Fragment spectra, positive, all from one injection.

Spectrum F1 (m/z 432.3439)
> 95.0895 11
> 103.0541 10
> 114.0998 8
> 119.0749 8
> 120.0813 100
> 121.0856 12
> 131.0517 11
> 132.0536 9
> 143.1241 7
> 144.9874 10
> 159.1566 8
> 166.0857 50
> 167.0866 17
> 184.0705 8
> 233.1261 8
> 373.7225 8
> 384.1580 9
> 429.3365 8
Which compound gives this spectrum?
Composition C27H46NO3+; not identified further. Estimated probability 0.96. RT 544 s.
Annotated peaks: 103.0541 = C8H7+ | 120.0813 = C8H10N+ | 166.0857 = C9H12NO2+

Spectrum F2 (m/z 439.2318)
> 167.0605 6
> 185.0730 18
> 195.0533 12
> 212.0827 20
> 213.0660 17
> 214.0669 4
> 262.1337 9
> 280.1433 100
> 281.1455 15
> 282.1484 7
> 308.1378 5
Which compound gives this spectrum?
C24H31N4O4+; most likely C24H30N4O4 as [M+H]+. No structure assigned. Likely class: Carboxylic acids and derivatives. Estimated probability 0.96. RT 379 s.
Annotated peaks: 167.0605 = C11H7N2+ | 185.0730 = C11H9N2O+ | 212.0827 = C12H10N3O+ | 213.0660 = C12H9N2O2+ | 262.1337 = C17H16N3+ | 280.1433 = C17H18N3O+ | 308.1378 = C18H18N3O2+

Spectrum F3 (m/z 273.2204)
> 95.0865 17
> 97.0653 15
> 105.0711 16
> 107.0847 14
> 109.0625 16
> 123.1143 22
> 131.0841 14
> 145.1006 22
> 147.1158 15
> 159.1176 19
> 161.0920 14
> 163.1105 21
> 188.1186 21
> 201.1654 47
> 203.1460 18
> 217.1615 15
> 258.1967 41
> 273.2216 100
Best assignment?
Composition C19H29O+; not identified further. Estimated probability 0.92. RT 490 s.
Annotated peaks: 95.0865 = C7H11+ | 97.0653 = C6H9O+ | 105.0711 = C8H9+ | 107.0847 = C8H11+ | 131.0841 = C10H11+ | 145.1006 = C11H13+ | 147.1158 = C11H15+ | 159.1176 = C12H15+ | 163.1105 = C11H15O+ | 201.1654 = C15H21+ | 273.2216 = C19H29O+ precursor

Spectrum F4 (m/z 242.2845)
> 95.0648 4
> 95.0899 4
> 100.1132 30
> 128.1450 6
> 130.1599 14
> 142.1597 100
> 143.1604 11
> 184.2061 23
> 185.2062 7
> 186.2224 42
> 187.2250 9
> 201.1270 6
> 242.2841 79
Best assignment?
[M]+ of C16H36N: Tetrabutylammonium, CCCC[N+](CCCC)(CCCC)CCCC. Estimated probability 0.93. RT 841 s.
Annotated peaks: 100.1132 = C6H14N+ | 128.1450 = C8H18N+ | 130.1599 = C8H20N+ | 142.1597 = C9H20N+ | 184.2061 = C12H26N+ | 186.2224 = C12H28N+ | 242.2841 = C16H36N+ precursor
Candidates for C16H36N [M]+, with the chance of each: Tetrabutylammonium, CCCC[N+](CCCC)(CCCC)CCCC 0.93 | not listed 0.07

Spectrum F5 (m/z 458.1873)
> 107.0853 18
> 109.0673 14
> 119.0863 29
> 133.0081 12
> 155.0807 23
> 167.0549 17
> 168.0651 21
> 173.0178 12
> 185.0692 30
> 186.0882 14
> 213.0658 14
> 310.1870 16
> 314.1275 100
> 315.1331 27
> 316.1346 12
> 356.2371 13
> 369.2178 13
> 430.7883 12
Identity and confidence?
Unassigned. RT 352 s.

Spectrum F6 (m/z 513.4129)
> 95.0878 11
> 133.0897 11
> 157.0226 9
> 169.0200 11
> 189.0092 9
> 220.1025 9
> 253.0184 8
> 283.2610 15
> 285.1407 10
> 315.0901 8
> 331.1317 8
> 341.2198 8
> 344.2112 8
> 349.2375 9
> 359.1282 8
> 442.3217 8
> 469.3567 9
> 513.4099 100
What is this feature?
No annotation. RT 761 s.

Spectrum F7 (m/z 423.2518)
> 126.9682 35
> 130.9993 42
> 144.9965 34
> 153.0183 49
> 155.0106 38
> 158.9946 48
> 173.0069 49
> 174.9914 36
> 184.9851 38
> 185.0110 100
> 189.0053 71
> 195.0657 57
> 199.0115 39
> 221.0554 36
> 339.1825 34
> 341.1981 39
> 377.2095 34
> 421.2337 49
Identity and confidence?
Unknown. RT 664 s.

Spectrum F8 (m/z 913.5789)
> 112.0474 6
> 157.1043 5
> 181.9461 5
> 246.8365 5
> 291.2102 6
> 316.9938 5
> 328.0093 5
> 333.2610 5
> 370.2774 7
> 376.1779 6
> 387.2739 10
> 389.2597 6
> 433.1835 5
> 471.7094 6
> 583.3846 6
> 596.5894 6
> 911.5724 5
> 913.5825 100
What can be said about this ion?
No annotation. RT 608 s.

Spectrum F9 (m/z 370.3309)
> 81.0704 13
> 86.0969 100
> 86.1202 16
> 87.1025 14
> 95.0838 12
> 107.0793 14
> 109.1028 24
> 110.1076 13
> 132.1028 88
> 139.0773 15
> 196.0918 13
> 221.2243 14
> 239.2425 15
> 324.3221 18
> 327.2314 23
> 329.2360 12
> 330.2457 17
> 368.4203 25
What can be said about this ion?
Composition C22H44NO3+; not identified further. Estimated probability 0.96. RT 510 s.
Annotated peaks: 81.0704 = C6H9+ | 86.0969 = C5H12N+ | 95.0838 = C7H11+ | 109.1028 = C8H13+ | 132.1028 = C6H14NO2+ | 139.0773 = C8H11O2+ | 221.2243 = C16H29+

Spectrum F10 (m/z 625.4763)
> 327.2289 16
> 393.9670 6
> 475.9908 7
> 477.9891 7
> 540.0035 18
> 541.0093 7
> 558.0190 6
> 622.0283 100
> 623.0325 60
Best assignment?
Unassigned. RT 451 s.

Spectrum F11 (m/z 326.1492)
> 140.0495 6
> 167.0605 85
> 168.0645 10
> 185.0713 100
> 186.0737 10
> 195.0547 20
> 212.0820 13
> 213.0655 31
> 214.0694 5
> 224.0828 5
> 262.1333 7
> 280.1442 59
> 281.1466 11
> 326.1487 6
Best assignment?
C18H20N3O3+; most likely C18H19N3O3 as [M+H]+. No structure assigned. Estimated probability 0.99. RT 360 s.
Annotated peaks: 140.0495 = C10H6N+ | 167.0605 = C11H7N2+ | 185.0713 = C11H9N2O+ | 195.0547 = C12H7N2O+ | 212.0820 = C12H10N3O+ | 213.0655 = C12H9N2O2+ | 224.0828 = C13H10N3O+ | 262.1333 = C17H16N3+ | 280.1442 = C17H18N3O+ | 326.1487 = C18H20N3O3+ precursor
Candidates for C18H19N3O3 [M+H]+, with the chance of each: CCC(C)C(NC(=O)c1cc2c(cn1)[nH]c1ccccc12)C(=O)O 0.12 | CCC(C)C(NC(=O)c1nccc2c1[nH]c1ccccc12)C(=O)O (in silico) 0.09 | CC(C)CC(NC(=O)c1cc2c(cn1)[nH]c1ccccc12)C(=O)O 0.05 | not listed 0.74

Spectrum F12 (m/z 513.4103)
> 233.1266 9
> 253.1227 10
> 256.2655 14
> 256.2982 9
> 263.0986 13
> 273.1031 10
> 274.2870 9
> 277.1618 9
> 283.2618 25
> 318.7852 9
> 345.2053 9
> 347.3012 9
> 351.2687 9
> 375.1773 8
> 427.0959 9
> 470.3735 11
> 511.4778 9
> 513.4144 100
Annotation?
Unassigned. RT 727 s.

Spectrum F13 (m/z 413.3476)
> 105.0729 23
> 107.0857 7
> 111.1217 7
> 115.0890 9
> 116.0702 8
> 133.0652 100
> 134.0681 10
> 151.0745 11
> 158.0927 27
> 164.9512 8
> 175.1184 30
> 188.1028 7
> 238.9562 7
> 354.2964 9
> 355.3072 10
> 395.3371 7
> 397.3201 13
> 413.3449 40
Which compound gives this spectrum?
Best ion formula, uncertain: C22H45N4O3+. Estimated probability 0.51. RT 387 s.
Annotated peaks: 107.0857 = C8H11+ | 116.0702 = C5H10NO2+ | 133.0652 = C9H9O+ | 151.0745 = C9H11O2+ | 158.0927 = C6H12N3O2+ | 175.1184 = C6H15N4O2+ | 188.1028 = C7H14N3O3+ | 354.2964 = C21H40NO3+ | 355.3072 = C19H39N4O2+ | 395.3371 = C22H43N4O2+ | 397.3201 = C21H41N4O3+ | 413.3449 = C22H45N4O3+ precursor
Candidates for C22H44N4O3 [M+H]+, with the chance of each: C16:0 N-Acyl Arginine, CCCCCCCCCCCCCCCC(=O)NC(CCCN=C(N)N)C(=O)O 0.10 | not listed 0.90

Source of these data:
Source given for the study: environmental samples
Acquired on: maXis
Preparation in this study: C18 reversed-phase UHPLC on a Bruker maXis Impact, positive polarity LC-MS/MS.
Run details: material: bacterial isolate; setting: cave
Study: Cave Bacteria Metabolic Profiling
